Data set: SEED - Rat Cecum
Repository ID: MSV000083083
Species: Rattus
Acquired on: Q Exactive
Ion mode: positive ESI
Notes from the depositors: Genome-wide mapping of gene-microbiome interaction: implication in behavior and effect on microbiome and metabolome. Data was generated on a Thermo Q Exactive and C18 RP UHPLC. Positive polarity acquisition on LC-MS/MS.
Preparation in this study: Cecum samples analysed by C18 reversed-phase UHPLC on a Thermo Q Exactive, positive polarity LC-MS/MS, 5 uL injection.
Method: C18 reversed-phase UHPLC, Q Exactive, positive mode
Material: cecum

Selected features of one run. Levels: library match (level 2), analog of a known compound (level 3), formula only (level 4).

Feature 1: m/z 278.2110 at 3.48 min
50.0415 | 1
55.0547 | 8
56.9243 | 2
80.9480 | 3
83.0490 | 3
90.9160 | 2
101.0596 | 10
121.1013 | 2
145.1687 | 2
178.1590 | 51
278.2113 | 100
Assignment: Composition C17H28NO2+; not identified further. Estimated probability 1.00.
Peaks: 278.2113 C17H28NO2+ (precursor); 178.1590 C12H20N+; 121.1013 C9H13+; 101.0596 C5H9O2+; 83.0490 C5H7O+; 55.0547 C4H7+

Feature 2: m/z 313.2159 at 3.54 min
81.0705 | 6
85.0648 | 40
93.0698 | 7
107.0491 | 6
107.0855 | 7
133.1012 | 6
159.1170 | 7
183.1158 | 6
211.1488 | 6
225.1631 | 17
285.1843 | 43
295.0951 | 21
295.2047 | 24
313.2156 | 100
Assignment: Composition C21H29O2+; not identified further. Likely class: Steroids and steroid derivatives. Estimated probability 1.00.
Peaks: 313.2156 C21H29O2+ (precursor); 295.2047 C21H27O+ (loss of H2O); 285.1843 C19H25O2+ (loss of C2H4); 225.1631 C17H21+ (loss of C4H8O2); 211.1488 C16H19+; 159.1170 C12H15+; 133.1012 C10H13+; 107.0855 C8H11+; 107.0491 C7H7O+; 93.0698 C7H9+; 85.0648 C5H9O+; 81.0705 C6H9+

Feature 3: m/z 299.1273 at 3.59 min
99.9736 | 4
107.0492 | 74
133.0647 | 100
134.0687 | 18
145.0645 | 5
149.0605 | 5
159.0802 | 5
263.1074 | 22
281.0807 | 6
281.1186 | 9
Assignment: [M+H]+ of Enterolactone (C18H18O4); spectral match. O=C1OCC(Cc2cccc(O)c2)C1Cc1cccc(O)c1.
Peaks: 263.1074 C18H15O2+ (loss of 2 H2O); 159.0802 C11H11O+; 149.0605 C9H9O2+; 145.0645 C10H9O+; 133.0647 C9H9O+; 107.0492 C7H7O+

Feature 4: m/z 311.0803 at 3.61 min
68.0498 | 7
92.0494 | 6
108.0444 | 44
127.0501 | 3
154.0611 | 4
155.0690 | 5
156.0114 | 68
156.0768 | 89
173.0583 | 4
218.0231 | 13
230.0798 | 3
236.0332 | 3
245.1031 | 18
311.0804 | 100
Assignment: [M+H]+, C12H14N4O4S, COc1cc(NS(=O)(=O)c2ccc(N)cc2)nc(OC)n1, Sulfadimethoxine [level 2] Alternative with the same formula: Sulfadoxine (COc1ncnc(NS(=O)(=O)c2ccc(N)cc2)c1OC).
Peaks: 311.0804 C12H15N4O4S+ (precursor); 245.1031 C12H13N4O2+ (loss of H2O2S); 218.0231 C6H8N3O4S+ (loss of C6H7N); 156.0768 C6H10N3O2+; 156.0114 C6H6NO2S+; 154.0611 C6H8N3O2+; 127.0501 C5H7N2O2+; 108.0444 C6H6NO+; 92.0494 C6H6N+

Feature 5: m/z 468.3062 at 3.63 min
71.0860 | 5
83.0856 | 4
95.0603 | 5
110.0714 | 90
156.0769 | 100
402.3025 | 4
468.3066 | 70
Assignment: Likely formula C24H41N3O6 ([M+H]+, ion C24H42N3O6+). Estimated probability 0.96.
Peaks: 468.3066 C24H42N3O6+ (precursor); 156.0769 C6H10N3O2+; 110.0714 C5H8N3+; 95.0603 C5H7N2+; 71.0860 C5H11+

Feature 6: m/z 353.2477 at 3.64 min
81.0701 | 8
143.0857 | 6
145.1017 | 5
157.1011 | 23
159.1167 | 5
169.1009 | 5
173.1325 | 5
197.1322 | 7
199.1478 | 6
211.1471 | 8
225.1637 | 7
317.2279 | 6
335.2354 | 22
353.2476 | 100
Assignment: Composition C24H33O2+; not identified further. Estimated probability 0.96.
Peaks: 353.2476 C24H33O2+ (precursor); 335.2354 C24H31O+ (loss of H2O); 225.1637 C17H21+; 211.1471 C16H19+; 199.1478 C15H19+; 197.1322 C15H17+; 173.1325 C13H17+; 169.1009 C13H13+; 159.1167 C12H15+; 157.1011 C12H13+; 145.1017 C11H13+; 143.0857 C11H11+; 81.0701 C6H9+

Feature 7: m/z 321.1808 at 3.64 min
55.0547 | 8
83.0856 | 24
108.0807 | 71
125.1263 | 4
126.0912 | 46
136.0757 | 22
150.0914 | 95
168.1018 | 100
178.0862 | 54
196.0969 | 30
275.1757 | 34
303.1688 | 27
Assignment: Likely formula C17H24N2O4 ([M+H]+, ion C17H25N2O4+). Estimated probability 0.91.
Peaks: 303.1688 C17H23N2O3+ (loss of H2O); 275.1757 C16H23N2O2+ (loss of CH2O2); 196.0969 C10H14NO3+; 178.0862 C10H12NO2+; 168.1018 C9H14NO2+; 150.0914 C9H12NO+; 136.0757 C8H10NO+; 126.0912 C7H12NO+; 108.0807 C7H10N+; 83.0856 C6H11+; 55.0547 C4H7+

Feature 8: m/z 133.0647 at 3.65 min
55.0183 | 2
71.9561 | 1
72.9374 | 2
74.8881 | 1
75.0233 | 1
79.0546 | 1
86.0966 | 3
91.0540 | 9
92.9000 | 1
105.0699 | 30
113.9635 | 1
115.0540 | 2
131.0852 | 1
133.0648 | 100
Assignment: Composition C9H9O+; not identified further. Estimated probability 1.00.
Peaks: 133.0648 C9H9O+ (precursor); 115.0540 C9H7+ (loss of H2O); 105.0699 C8H9+ (loss of CO); 91.0540 C7H7+ (loss of C2H2O); 79.0546 C6H7+ (loss of C3H2O); 55.0183 C3H3O+ (loss of C6H6)

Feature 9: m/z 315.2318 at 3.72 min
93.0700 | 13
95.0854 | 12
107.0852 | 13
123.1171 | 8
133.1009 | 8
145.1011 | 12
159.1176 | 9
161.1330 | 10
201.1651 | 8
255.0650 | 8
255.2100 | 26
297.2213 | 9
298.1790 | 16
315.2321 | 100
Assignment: Composition C21H31O2+; not identified further. Estimated probability 1.00.
Peaks: 315.2321 C21H31O2+ (precursor); 297.2213 C21H29O+ (loss of H2O); 255.2100 C19H27+ (loss of C2H4O2); 161.1330 C12H17+; 159.1176 C12H15+; 145.1011 C11H13+; 133.1009 C10H13+; 123.1171 C9H15+; 107.0852 C8H11+; 95.0854 C7H11+; 93.0700 C7H9+
Ranked candidates for C21H32O3 [M+H-H2O]+: Dihydrotestosterone acetate, CC(=O)OC1CCC2C3CCC4CC(=O)CCC4(C)C3CCC12C (0.30); Epiandrosterone acetate, CC(=O)OC1CCC2(C)C(CCC3C4CCC(=O)C4(C)CCC32)C1 (0.05); C=C1CC23CCC4C(C)(CC(=O)O)CCCC4(C)C2CCC1(O)C3 (0.04); CC(=O)OC1CCC2C3CCC4=CCCCC4(CO)C3CCC12C (0.04); not listed (0.57)

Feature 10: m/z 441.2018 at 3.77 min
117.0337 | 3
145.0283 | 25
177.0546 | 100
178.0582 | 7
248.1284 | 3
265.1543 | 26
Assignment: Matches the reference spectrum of Diferuloyl putrescine. Formula C24H28N2O6, ion [M+H]+, structure COc1cc(C=CC(=O)NCCCCNC(=O)C=Cc2ccc(O)c(OC)c2)ccc1O.
Peaks: 265.1543 C14H21N2O3+; 248.1284 C14H18NO3+; 177.0546 C10H9O3+ feruloyl acylium; 145.0283 C9H5O2+; 117.0337 C8H5O+

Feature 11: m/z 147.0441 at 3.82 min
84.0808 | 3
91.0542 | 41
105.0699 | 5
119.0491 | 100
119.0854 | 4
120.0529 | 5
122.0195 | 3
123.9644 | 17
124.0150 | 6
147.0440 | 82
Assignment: Composition C9H7O2+; not identified further. Estimated probability 1.00.
Peaks: 147.0440 C9H7O2+ (precursor); 119.0491 C8H7O+ (loss of CO); 91.0542 C7H7+ (loss of C2O2)

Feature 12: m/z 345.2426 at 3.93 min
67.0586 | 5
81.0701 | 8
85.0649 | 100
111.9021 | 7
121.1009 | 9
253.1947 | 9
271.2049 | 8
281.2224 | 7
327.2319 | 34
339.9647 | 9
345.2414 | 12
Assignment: Composition C22H33O3+; not identified further. Estimated probability 1.00.
Peaks: 345.2414 C22H33O3+ (precursor); 327.2319 C22H31O2+ (loss of H2O); 271.2049 C19H27O+ (loss of C3H6O2); 253.1947 C19H25+ (loss of C3H8O3); 121.1009 C9H13+; 85.0649 C5H9O+; 81.0701 C6H9+

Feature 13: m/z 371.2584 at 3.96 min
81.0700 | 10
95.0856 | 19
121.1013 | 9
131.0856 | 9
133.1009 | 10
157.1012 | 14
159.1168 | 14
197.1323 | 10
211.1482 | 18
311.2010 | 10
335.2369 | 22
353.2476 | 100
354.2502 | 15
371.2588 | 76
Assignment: Composition C24H35O3+; not identified further. Likely class: Steroids and steroid derivatives. Estimated probability 1.00.
Peaks: 371.2588 C24H35O3+ (precursor); 353.2476 C24H33O2+ (loss of H2O); 335.2369 C24H31O+ (loss of 2 H2O); 311.2010 C21H27O2+ (loss of C3H8O); 211.1482 C16H19+; 197.1323 C15H17+; 159.1168 C12H15+; 157.1012 C12H13+; 133.1009 C10H13+; 131.0856 C10H11+; 121.1013 C9H13+; 95.0856 C7H11+; 81.0700 C6H9+

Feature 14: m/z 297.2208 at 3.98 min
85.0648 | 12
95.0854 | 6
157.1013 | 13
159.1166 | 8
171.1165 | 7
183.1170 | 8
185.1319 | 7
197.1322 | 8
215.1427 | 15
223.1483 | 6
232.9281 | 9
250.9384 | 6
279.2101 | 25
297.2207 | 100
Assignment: Composition C21H29O+; not identified further. Likely class: Steroids and steroid derivatives. Estimated probability 0.99.
Peaks: 297.2207 C21H29O+ (precursor); 279.2101 C21H27+ (loss of H2O); 223.1483 C17H19+ (loss of C4H10O); 215.1427 C15H19O+ (loss of C6H10); 197.1322 C15H17+; 185.1319 C14H17+; 183.1170 C14H15+; 171.1165 C13H15+; 159.1166 C12H15+; 157.1013 C12H13+; 95.0854 C7H11+; 85.0648 C5H9O+

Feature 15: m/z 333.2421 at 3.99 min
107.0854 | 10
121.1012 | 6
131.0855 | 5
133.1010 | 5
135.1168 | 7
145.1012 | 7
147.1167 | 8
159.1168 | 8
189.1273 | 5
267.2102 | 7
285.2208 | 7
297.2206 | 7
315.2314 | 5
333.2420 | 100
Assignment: Likely formula C21H32O3 ([M+H]+, ion C21H33O3+). Likely class: Steroids and steroid derivatives. Estimated probability 0.80.
Peaks: 333.2420 C21H33O3+ (precursor); 315.2314 C21H31O2+ (loss of H2O); 297.2206 C21H29O+ (loss of 2 H2O); 285.2208 C20H29O+ (loss of CH4O2); 267.2102 C20H27+ (loss of CH6O3); 189.1273 C13H17O+; 159.1168 C12H15+; 147.1167 C11H15+; 145.1012 C11H13+; 135.1168 C10H15+; 133.1010 C10H13+; 131.0855 C10H11+; 121.1012 C9H13+; 107.0854 C8H11+

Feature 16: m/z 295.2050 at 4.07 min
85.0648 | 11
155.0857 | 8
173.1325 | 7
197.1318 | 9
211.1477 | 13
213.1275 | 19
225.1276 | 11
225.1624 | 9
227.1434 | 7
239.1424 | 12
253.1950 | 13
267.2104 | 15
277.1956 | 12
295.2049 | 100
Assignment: Composition C21H27O+; not identified further. Estimated probability 0.92.
Peaks: 295.2049 C21H27O+ (precursor); 277.1956 C21H25+ (loss of H2O); 267.2104 C20H27+ (loss of CO); 253.1950 C19H25+ (loss of C2H2O); 239.1424 C17H19O+ (loss of C4H8); 227.1434 C16H19O+ (loss of C5H8); 225.1276 C16H17O+ (loss of C5H10); 213.1275 C15H17O+ (loss of C6H10); 211.1477 C16H19+ (loss of C5H8O); 197.1318 C15H17+ (loss of C6H10O); 173.1325 C13H17+; 155.0857 C12H11+; 85.0648 C5H9O+

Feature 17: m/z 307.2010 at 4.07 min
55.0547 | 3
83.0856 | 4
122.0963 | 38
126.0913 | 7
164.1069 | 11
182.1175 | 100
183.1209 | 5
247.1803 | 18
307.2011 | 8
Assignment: Tentative composition C17H27N2O3+. Estimated probability 0.51.
Peaks: 307.2011 C17H27N2O3+ (precursor); 247.1803 C15H23N2O+ (loss of C2H4O2); 182.1175 C10H16NO2+; 164.1069 C10H14NO+; 126.0913 C7H12NO+; 122.0963 C8H12N+; 83.0856 C6H11+

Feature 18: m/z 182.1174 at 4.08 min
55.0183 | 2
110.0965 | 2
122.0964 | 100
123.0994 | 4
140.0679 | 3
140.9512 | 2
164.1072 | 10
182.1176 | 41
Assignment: Composition C10H16NO2+; not identified further. Estimated probability 1.00.
Peaks: 182.1176 C10H16NO2+ (precursor); 164.1072 C10H14NO+ (loss of H2O); 122.0964 C8H12N+ (loss of C2H4O2)

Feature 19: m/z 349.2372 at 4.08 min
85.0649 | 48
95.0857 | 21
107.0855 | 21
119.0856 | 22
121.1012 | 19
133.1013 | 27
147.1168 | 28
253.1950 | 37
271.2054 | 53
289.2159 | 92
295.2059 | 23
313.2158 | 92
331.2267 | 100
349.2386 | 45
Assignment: Likely formula C21H32O4 ([M+H]+, ion C21H33O4+). Likely class: Steroids and steroid derivatives. Estimated probability 0.94.
Peaks: 349.2386 C21H33O4+ (precursor); 331.2267 C21H31O3+ (loss of H2O); 313.2158 C21H29O2+ (loss of 2 H2O); 295.2059 C21H27O+ (loss of 3 H2O); 289.2159 C19H29O2+ (loss of C2H4O2); 271.2054 C19H27O+ (loss of C2H6O3); 253.1950 C19H25+ (loss of C2H8O4); 147.1168 C11H15+; 133.1013 C10H13+; 121.1012 C9H13+; 119.0856 C9H11+; 107.0855 C8H11+; 95.0857 C7H11+; 85.0649 C5H9O+
Ranked candidates for C21H32O4 [M+H]+: CC(=O)C1(O)CCC2C3CCC4CC(O)CCC4(C)C3C(=O)CC21C (0.35); CC(=O)C1CCC2C3CCC4CC(O)C(O)CC4(C)C3C(=O)CC12C (0.09); Alfadolone, CC12CC(=O)C3C(CCC4CC(O)CCC43C)C1CCC2C(=O)CO (0.08); CC(=O)C1CCC2C3CCC4CC(=O)C(O)(O)CC4(C)C3CCC12C (0.04); CC(=O)C1CCC2C3CCC4CC5(O)CCC4(C)C3(O5)C(O)CC12C (0.03); not listed (0.41)

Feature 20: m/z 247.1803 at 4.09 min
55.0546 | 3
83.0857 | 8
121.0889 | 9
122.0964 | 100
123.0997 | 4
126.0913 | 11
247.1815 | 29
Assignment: Composition C15H23N2O+; not identified further. Estimated probability 0.98.
Peaks: 247.1815 C15H23N2O+ (precursor); 126.0913 C7H12NO+; 122.0964 C8H12N+; 83.0857 C6H11+

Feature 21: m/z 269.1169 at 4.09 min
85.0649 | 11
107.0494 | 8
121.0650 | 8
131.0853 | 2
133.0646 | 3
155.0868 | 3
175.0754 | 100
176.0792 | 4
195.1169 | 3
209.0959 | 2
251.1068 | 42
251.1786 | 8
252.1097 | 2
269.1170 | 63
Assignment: Composition C17H17O3+; not identified further. Estimated probability 1.00.
Peaks: 269.1170 C17H17O3+ (precursor); 251.1068 C17H15O2+ (loss of H2O); 175.0754 C11H11O2+ (loss of C6H6O); 121.0650 C8H9O+; 107.0494 C7H7O+; 85.0649 C5H9O+

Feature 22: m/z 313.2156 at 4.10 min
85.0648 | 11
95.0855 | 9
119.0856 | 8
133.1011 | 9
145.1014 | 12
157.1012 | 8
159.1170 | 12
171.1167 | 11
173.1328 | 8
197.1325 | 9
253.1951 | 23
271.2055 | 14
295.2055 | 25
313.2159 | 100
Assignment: Composition C21H29O2+; not identified further. Estimated probability 1.00.
Peaks: 313.2159 C21H29O2+ (precursor); 295.2055 C21H27O+ (loss of H2O); 271.2055 C19H27O+ (loss of C2H2O); 253.1951 C19H25+ (loss of C2H4O2); 197.1325 C15H17+; 173.1328 C13H17+; 171.1167 C13H15+; 159.1170 C12H15+; 157.1012 C12H13+; 145.1014 C11H13+; 133.1011 C10H13+; 119.0856 C9H11+; 95.0855 C7H11+; 85.0648 C5H9O+

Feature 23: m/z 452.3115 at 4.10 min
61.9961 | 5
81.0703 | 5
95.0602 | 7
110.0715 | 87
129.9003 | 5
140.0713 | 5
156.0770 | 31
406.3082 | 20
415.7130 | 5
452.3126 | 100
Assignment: Likely formula C24H41N3O5 ([M+H]+, ion C24H42N3O5+). Estimated probability 0.89.
Peaks: 452.3126 C24H42N3O5+ (precursor); 406.3082 C23H40N3O3+ (loss of CH2O2); 156.0770 C6H10N3O2+; 140.0713 C7H10NO2+; 110.0715 C5H8N3+; 95.0602 C5H7N2+; 81.0703 C6H9+
Ranked candidates for C24H41N3O5 [M+H]+: O=C(O)CCCCCCCCCCCCCCCCC(=O)NC(Cc1cnc[nH]1)C(=O)O (in silico) (0.09); O=C(CCCCCCCC1OC1CCCCCCCCO)NC(Cc1cnc[nH]1)C(=O)O (in silico) (0.05); not listed (0.86)

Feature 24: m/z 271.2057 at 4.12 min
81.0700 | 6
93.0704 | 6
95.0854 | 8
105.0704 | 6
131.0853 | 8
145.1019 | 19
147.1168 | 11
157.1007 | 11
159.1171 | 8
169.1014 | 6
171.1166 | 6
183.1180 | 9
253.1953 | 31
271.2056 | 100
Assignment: Composition C19H27O+; not identified further. Likely class: Steroids and steroid derivatives. Possibly formed in the source. Estimated probability 1.00.
Peaks: 271.2056 C19H27O+ (precursor); 253.1953 C19H25+ (loss of H2O); 171.1166 C13H15+; 169.1014 C13H13+; 159.1171 C12H15+; 157.1007 C12H13+; 147.1168 C11H15+; 145.1019 C11H13+; 131.0853 C10H11+; 105.0704 C8H9+; 95.0854 C7H11+; 93.0704 C7H9+; 81.0700 C6H9+

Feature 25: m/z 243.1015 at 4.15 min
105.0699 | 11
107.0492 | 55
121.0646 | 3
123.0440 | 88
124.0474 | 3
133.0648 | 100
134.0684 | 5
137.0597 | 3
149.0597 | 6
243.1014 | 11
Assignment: Equol, C15H14O3, [M+H]+, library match (level 2). SMILES Oc1ccc(C2COc3cc(O)ccc3C2)cc1. Class: Phenylpropanoids and polyketides > Isoflavonoids.
Peaks: 243.1014 C15H15O3+ (precursor); 149.0597 C9H9O2+ (loss of C6H6O); 137.0597 C8H9O2+; 133.0648 C9H9O+; 123.0440 C7H7O2+; 121.0646 C8H9O+; 107.0492 C7H7O+ hydroxybenzyl; 105.0699 C8H9+

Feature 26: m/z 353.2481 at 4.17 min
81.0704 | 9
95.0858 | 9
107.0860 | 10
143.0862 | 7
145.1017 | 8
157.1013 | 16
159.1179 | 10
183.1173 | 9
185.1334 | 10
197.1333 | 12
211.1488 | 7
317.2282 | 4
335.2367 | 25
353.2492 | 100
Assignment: Composition C24H33O2+; not identified further. Likely class: Steroids and steroid derivatives. Estimated probability 0.99.
Peaks: 353.2492 C24H33O2+ (precursor); 335.2367 C24H31O+ (loss of H2O); 211.1488 C16H19+; 197.1333 C15H17+; 185.1334 C14H17+; 183.1173 C14H15+; 157.1013 C12H13+; 145.1017 C11H13+; 143.0862 C11H11+; 107.0860 C8H11+; 95.0858 C7H11+; 81.0704 C6H9+

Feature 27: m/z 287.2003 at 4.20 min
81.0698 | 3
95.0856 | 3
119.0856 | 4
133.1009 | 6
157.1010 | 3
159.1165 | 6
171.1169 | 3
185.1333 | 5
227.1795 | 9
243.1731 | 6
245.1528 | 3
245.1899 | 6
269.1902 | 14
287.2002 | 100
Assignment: Composition C19H27O2+; not identified further. Estimated probability 1.00.
Peaks: 287.2002 C19H27O2+ (precursor); 269.1902 C19H25O+ (loss of H2O); 245.1899 C17H25O+ (loss of C2H2O); 245.1528 C16H21O2+ (loss of C3H6); 227.1795 C17H23+ (loss of C2H4O2); 185.1333 C14H17+; 171.1169 C13H15+; 159.1165 C12H15+; 157.1010 C12H13+; 133.1009 C10H13+; 119.0856 C9H11+; 95.0856 C7H11+; 81.0698 C6H9+

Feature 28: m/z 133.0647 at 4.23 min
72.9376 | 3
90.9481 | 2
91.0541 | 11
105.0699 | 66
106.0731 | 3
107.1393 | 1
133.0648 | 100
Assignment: Composition C9H9O+; not identified further. Estimated probability 1.00.
Peaks: 133.0648 C9H9O+ (precursor); 105.0699 C8H9+ (loss of CO); 91.0541 C7H7+ (loss of C2H2O)

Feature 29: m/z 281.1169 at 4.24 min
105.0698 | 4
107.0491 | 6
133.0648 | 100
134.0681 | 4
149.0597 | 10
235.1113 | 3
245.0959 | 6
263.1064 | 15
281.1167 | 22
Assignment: Composition C18H17O3+; not identified further. Likely class: Furanoid lignans. Estimated probability 0.98.
Peaks: 281.1167 C18H17O3+ (precursor); 263.1064 C18H15O2+ (loss of H2O); 245.0959 C18H13O+ (loss of 2 H2O); 149.0597 C9H9O2+; 133.0648 C9H9O+; 107.0491 C7H7O+
Ranked candidates for C18H18O4 [M+H-H2O]+: Enterolactone, O=C1OCC(Cc2cccc(O)c2)C1Cc1cccc(O)c1 (0.30); not listed (0.70)

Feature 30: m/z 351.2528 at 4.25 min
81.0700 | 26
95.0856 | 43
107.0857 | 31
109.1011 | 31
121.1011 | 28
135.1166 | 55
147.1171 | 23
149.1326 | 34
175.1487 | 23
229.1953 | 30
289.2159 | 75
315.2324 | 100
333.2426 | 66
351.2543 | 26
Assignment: Composition C21H35O4+; not identified further. Estimated probability 0.99.
Peaks: 351.2543 C21H35O4+ (precursor); 333.2426 C21H33O3+ (loss of H2O); 315.2324 C21H31O2+ (loss of 2 H2O); 289.2159 C19H29O2+ (loss of C2H6O2); 229.1953 C17H25+; 175.1487 C13H19+; 149.1326 C11H17+; 147.1171 C11H15+; 135.1166 C10H15+; 121.1011 C9H13+; 109.1011 C8H13+; 107.0857 C8H11+; 95.0856 C7H11+; 81.0700 C6H9+
Ranked candidates: CC12CCC(O)CC1CCC1C2CCC2(C)C1CCC2(O)CC(=O)O as [M+H]+ (0.18); Beta-Cortol, CC12CCC(O)CC1CCC1C2C(O)CC2(C)C1CCC2(O)C(O)CO as [M+H-H2O]+ (0.05); not listed (0.77)
